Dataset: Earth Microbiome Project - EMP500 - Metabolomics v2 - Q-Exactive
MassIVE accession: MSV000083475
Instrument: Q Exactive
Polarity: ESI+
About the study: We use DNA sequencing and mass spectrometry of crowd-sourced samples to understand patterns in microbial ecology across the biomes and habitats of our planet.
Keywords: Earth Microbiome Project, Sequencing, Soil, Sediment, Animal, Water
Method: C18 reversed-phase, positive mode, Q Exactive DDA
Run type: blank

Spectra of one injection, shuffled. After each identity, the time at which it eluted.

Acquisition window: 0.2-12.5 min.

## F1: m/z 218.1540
- big peaks, 40-100%: 218.1539 [precursor]
- mid-size peaks, 10-40%: 98.0601 [C5H8NO+] 105.0697 [C8H9+] 140.9998
- small peaks, 0-10%: 70.0648 [C4H8N+] 78.9063 86.0602 [C4H8NO+] 95.0491 [C6H7O+] 126.0910 [C7H12NO+ loss of C7H8] 133.1011 [C10H13+ loss of C4H7NO] 181.1536
ID: Likely formula C14H19NO ([M+H]+, ion C14H20NO+). (p = 0.96). Eluted at 4.8 min.
Chance of each structure for C14H19NO [M+H]+: 35% 1-[3-(4-methylphenyl)propyl]pyrrolidin-2-one, Cc1ccc(CCCN2CCCC2=O)cc1; 3% Cc1cccc(CCCN2CCCC2=O)c1 (in silico); 62% not listed

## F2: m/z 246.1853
- big peaks, 40-100%: 98.0599 [C5H8NO+] 246.1851 [precursor]
- mid-size peaks, 10-40%: 86.0599 [C4H8NO+] 119.0856 [C9H11+] 140.1065 [C8H14NO+]
- small peaks, 0-10%: 151.1770 241.8505
ID: Composition C16H24NO+; not identified further. (p = 0.99). Eluted at 5.5 min.

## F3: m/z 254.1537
- big peaks, 40-100%: 254.1540 [precursor]
- mid-size peaks, 10-40%: 91.0541 [C7H7+] 124.0756 [C7H10NO+]
- small peaks, 0-10%: 112.0755 [C6H10NO+] 140.8945 162.0911 [C10H12NO+ loss of C7H8]
ID: Composition C17H20NO+; not identified further. (p = 0.99). Eluted at 5.5 min.
Chance of each structure for C17H20NO [M]+: 12% benzyl-dimethyl-phenacylazanium, C[N+](C)(CC(=O)c1ccccc1)Cc1ccccc1; 88% not listed

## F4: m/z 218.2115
- big peaks, 40-100%: 218.2115 [precursor]
- mid-size peaks, 10-40%: 88.0758 200.2005 [C12H26NO+ loss of H2O]
- small peaks, 0-10%: 54.9841 70.0655 82.0408 102.0917 106.0862
ID: Composition C12H28NO2+; not identified further. (p = 1.00). Eluted at 3.4 min.

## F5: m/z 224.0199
- big peaks, 40-100%: 224.0198 [precursor]
- mid-size peaks, 10-40%: 93.0701 [C7H9+] 121.0647 [C8H9O+] 148.0213 [C8H6NS+ loss of C2H4OS] 162.0367 [C9H8NS+ loss of CH2OS] 166.9856 [C7H5NS2+•] 167.9941 [C7H6NS2+ loss of C3H4O] 182.0090 [C8H8NS2+ loss of C2H2O]
- small peaks, 0-10%: 95.0524 165.0547
ID: Likely formula C10H9NOS2 ([M+H]+, ion C10H10NOS2+). (p = 0.73). Eluted at 4.8 min.
Chance of each structure for C10H9NOS2 [M+H]+: 39% 1-(1,3-benzothiazol-2-ylsulfanyl)propan-2-one, CC(=O)CSc1nc2ccccc2s1; 4% 3-(1,3-benzothiazol-2-ylsulfanyl)prop-2-en-1-ol, OCC=CSc1nc2ccccc2s1; 57% not listed

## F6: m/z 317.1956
- big peaks, 40-100%: 155.0702 [C8H11O3+]
- mid-size peaks, 10-40%: 55.0547 [C4H7+] 173.0806 [C8H13O4+]
- small peaks, 0-10%: 83.0492 [C5H7O+] 111.0438 [C6H7O2+] 129.0542 [C6H9O3+] 261.1329 [C12H21O6+ loss of C4H8] 317.1969 [precursor]
ID: Best ion formula, uncertain: C16H29O6+. (p = 0.81). Eluted at 6.4 min.
Chance of each structure for C16H30O7 [M+H-H2O]+: 18% 6-[2-[2-(2-butoxyethoxy)ethoxy]ethoxy]-6-oxohexanoic acid, CCCCOCCOCCOCCOC(=O)CCCCC(=O)O; 6% CCCCOCCOCCOC(=O)CCCCC(=O)OCCO (in silico); 76% not listed

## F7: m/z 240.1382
- big peaks, 40-100%: 155.0854 [C12H11+ loss of C4H7NO] 240.1380 [precursor]
- mid-size peaks, 10-40%: 98.0598 [C5H8NO+]
- small peaks, 0-10%: 86.0600 [C4H8NO+] 182.1972
ID: Likely formula C16H17NO ([M+H]+, ion C16H18NO+). Likely class: Naphthalenes. (p = 0.75). Eluted at 4.8 min.
Chance of each structure for C16H17NO [M+H]+: 20% 1-(2-naphthalen-1-ylethyl)pyrrolidin-2-one, O=C1CCCN1CCc1cccc2ccccc12; 17% 1-(2-naphthalen-2-ylethyl)pyrrolidin-2-one, O=C1CCCN1CCc1ccc2ccccc2c1; 63% not listed
